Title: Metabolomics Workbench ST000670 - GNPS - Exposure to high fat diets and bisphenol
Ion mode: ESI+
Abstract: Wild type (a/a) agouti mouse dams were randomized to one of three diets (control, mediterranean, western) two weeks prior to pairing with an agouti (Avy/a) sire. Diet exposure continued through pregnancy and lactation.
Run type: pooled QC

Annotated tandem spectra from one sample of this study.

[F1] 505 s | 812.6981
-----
184.0723   59
264.2682   221 (C18H34N+)
614.6224   113 (C42H80NO+ (loss of C6H14O7))
619.6015   39
632.6335   429 (C42H82NO2+ (loss of C6H12O6))
650.6434   55 (C42H84NO3+ (loss of C6H10O5))
760.5826   178
794.6873   999 (C48H92NO7+ (loss of H2O))
812.6946   563 (C48H94NO8+ precursor)
-----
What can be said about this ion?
Likely formula C48H93NO8 ([M+H]+, ion C48H94NO8+). Likely class: Sphingolipids. (p = 1.00)

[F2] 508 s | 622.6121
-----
252.2676   40
264.2689   469 (C18H34N+)
282.2792   66 (C18H36NO+)
586.5923   84 (C40H76NO+ (loss of 2 H2O))
604.6046   999 (C40H78NO2+ (loss of H2O))
619.5255   58
622.6142   193 (C40H80NO3+ precursor)
-----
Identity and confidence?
Cer 18:1;O2/22:0, C40H79NO3, [M+H]+; ceramide by its class-specific fragments.

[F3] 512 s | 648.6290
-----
252.2679   31
264.2687   416 (C18H34N+)
282.2790   57 (C18H36NO+)
612.6078   88 (C42H78NO+ (loss of 2 H2O))
630.6192   999 (C42H80NO2+ (loss of H2O))
645.5446   42
645.5968   88
648.6290   225 (C42H82NO3+ precursor)
-----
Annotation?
Cer 18:1;O2/24:1, C42H81NO3, [M+H]+; ceramide by its class-specific fragments. Double-bond positions are not determined.

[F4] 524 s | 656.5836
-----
183.1724   76
327.0529   78
383.3181   84 (C23H43O4+)
411.3504   250
439.3796   826 (C27H51O4+)
467.4047   129
495.4484   255
656.5790   999 (C39H78NO6+ precursor)
-----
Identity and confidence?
Lipid: TG 36:0 (C39H74O6, [M+NH4]+).

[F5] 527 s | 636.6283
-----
250.2517   72 (C17H32N+)
252.2687   37
264.2680   383 (C18H34N+)
282.2785   57 (C18H36NO+)
600.6068   91 (C41H78NO+ (loss of 2 H2O))
618.6188   999 (C41H80NO2+ (loss of H2O))
636.6282   197 (C41H82NO3+ precursor)
-----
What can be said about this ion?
Cer 18:1;O2/23:0, C41H81NO3, [M+H]+; ceramide by its class-specific fragments. Double-bond positions are not determined.

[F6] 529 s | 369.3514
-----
81.0705   28 (C6H9+)
109.1010   25 (C8H13+)
119.0846   38 (C9H11+)
121.1013   33 (C9H13+)
133.1003   53 (C10H13+)
135.1173   76 (C10H15+)
147.1159   123 (C11H15+)
149.1325   59 (C11H17+)
161.1321   149 (C12H17+)
163.1475   37 (C12H19+)
175.1470   60 (C13H19+ (loss of C14H26))
189.1617   48
201.1644   45 (C15H21+ (loss of C12H24))
215.1780   45 (C16H23+ (loss of C11H22))
233.2251   26 (C17H29+ (loss of C10H16))
243.2113   33 (C18H27+ (loss of C9H18))
259.2445   40
369.3516   999 (C27H45+ precursor)
-----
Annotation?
The ion is C27H45+. Likely class: Steroids and steroid derivatives. Possibly formed in the source. (p = 1.00)

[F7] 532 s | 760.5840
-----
184.0722   314 (C5H15NO4P+)
725.5453   50 (C42H78O7P+ (loss of H2O + NH3))
758.2191   22
758.5684   565
760.5839   999 (C42H83NO8P+ precursor)
-----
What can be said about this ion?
Fragments are those of a phosphatidylcholine. Mass fits PC 34:1, C42H82NO8P, as [M+H]+. Sum composition; the individual chains are not resolved.

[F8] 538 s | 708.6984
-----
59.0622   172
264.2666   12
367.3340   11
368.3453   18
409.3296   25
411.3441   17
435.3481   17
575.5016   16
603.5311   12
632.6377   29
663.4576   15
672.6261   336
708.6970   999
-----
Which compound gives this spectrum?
Unassigned.

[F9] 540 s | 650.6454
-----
252.2677   33
264.2685   409 (C18H34N+)
282.2784   65 (C18H36NO+)
614.6211   94 (C42H80NO+ (loss of 2 H2O))
632.6350   999 (C42H82NO2+ (loss of H2O))
650.6444   200 (C42H84NO3+ precursor)
-----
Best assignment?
Cer 18:1;O2/24:0, C42H83NO3, [M+H]+; ceramide by its class-specific fragments. Double-bond positions are not determined.

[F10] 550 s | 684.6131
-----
284.2958   42 (C18H38NO+)
337.2726   118 (C21H37O3+)
369.3517   36
383.3300   999
411.3413   115
439.3770   189 (C27H51O4+)
467.4083   367 (C29H55O4+)
495.4406   72 (C31H59O4+ (loss of C10H23NO2))
523.4717   59 (C33H63O4+ (loss of C8H19NO2))
529.4710   65
551.5076   55
616.6411   77
617.5861   164
634.6492   283
635.5980   40
652.5805   43
652.6620   453
684.6147   870 (C41H82NO6+ precursor)
-----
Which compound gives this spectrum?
[M+NH4]+ of TG 38:0, C41H78O6 (rule-based lipid annotation).

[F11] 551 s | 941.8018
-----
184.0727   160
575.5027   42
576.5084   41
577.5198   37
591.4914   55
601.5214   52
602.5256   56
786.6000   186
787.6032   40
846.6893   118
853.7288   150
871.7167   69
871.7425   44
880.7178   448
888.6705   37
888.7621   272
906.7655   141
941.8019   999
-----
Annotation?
Unknown.

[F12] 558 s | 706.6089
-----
161.1320   34
303.2303   45 (C20H31O2+)
359.3462   55
367.3360   309 (C27H43+)
369.3522   999 (C27H45+)
370.3548   64
639.6202   524
671.5739   235 (C47H75O2+ (loss of H2O + NH3))
683.5376   35
683.6312   551
706.6119   167 (C47H80NO3+ precursor)
-----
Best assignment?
Lipid CE 20:4;O (C47H76O3, [M+NH4]+); chains and positions are not fixed. (p = 0.92)

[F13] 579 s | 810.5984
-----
184.0728   238 (C5H15NO4P+)
743.6147   25
760.5836   104 (C42H83NO8P+ (loss of C4H2))
761.6295   10
778.6578   23
784.5831   331 (C44H83NO8P+ (loss of C2H2))
810.6016   999 (C46H85NO8P+ precursor)
-----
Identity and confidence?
Lipid: PC 38:4 (C46H84NO8P, [M+H]+). Sum composition; the individual chains are not resolved.

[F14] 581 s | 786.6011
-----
184.0723   315 (C5H15NO4P+)
616.1766   53
782.5673   523
786.5998   999 (C44H85NO8P+ precursor)
-----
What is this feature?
Lipid: PC 36:2 (C44H84NO8P, [M+H]+).

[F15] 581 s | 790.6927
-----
184.0725   234
491.4095   160 (C31H55O4+)
493.4238   203 (C31H57O4+)
517.4205   51 (C33H57O4+)
519.4384   55 (C33H59O4+)
575.5038   66 (C37H67O4+)
601.5197   141 (C39H69O4+ (loss of C10H23NO2))
782.5681   240
786.5995   999
790.6909   992 (C49H92NO6+ precursor)
-----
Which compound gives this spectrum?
Level 3: TG 46:3 | C49H88O6 | [M+NH4]+.

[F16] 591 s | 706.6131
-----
147.1165   32
303.2301   44 (C20H31O2+)
321.2401   32
338.3405   109 (C22H44NO+)
367.3352   136 (C27H43+)
369.3514   999 (C27H45+)
385.3462   62 (C27H45O+)
616.1733   85
640.6285   56
658.6480   231
706.6108   443 (C47H80NO3+ precursor)
-----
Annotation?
Lipid CE 20:4;O (C47H76O3, [M+NH4]+); chains and positions are not fixed. (p = 0.94)

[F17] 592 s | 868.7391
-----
243.2111   7 (C18H27+)
261.2207   10 (C18H29O+)
311.2571   8 (C19H35O3+)
337.2735   14 (C21H37O3+)
547.4717   15 (C35H63O4+)
569.4560   7 (C37H61O4+)
571.4722   130 (C37H63O4+)
573.4875   156 (C37H65O4+)
575.5025   8 (C37H67O4+)
597.4879   109 (C39H65O4+)
599.5029   47 (C39H67O4+)
601.5215   6
786.5997   35
833.7005   10 (C55H93O5+ (loss of H2O + NH3))
847.6789   146
851.7137   96 (C55H95O6+ (loss of NH3))
868.7382   999 (C55H98NO6+ precursor)
-----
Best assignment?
Level 3: TG 52:6 | C55H94O6 | [M+NH4]+. Only the total of carbons and double bonds is known.

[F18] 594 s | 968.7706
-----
337.2720   18 (C21H37O3+)
621.4832   11
623.5015   84 (C41H67O4+)
647.5018   120 (C43H67O4+)
671.5021   16 (C45H67O4+)
923.7092   294 (C61H95O6+ (loss of C2H7N))
951.7408   29 (C63H99O6+ (loss of NH3))
968.7680   999 (C63H102NO6+ precursor)
-----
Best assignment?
Level 3: TG 60:12 | C63H98O6 | [M+NH4]+.

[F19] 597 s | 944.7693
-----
203.1786   28 (C15H23+)
269.2249   31 (C20H29+)
287.2364   34 (C20H31O+)
337.2732   85 (C21H37O3+)
597.4862   20
599.5018   177 (C39H67O4+)
623.5015   545 (C41H67O4+)
625.5173   22 (C41H69O4+)
647.5030   140 (C43H67O4+)
927.7427   156 (C61H99O6+ (loss of NH3))
935.7799   27
941.7386   22
944.7657   999 (C61H102NO6+ precursor)
-----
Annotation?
triacylglycerol; TG 58:10; C61H98O6; [M+NH4]+.

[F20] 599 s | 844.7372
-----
263.2369   28
545.4564   63 (C35H61O4+)
547.4711   759 (C35H63O4+)
549.4879   27
573.4869   772 (C37H65O4+)
575.5013   39 (C37H67O4+)
599.5034   369 (C39H67O4+)
601.5180   43 (C39H69O4+)
809.7021   24
823.6780   33
827.7131   242 (C53H95O6+ (loss of NH3))
844.7363   999 (C53H98NO6+ precursor)
-----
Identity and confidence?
triacylglycerol; TG 50:4; C53H94O6; [M+NH4]+. Only the total of carbons and double bonds is known.
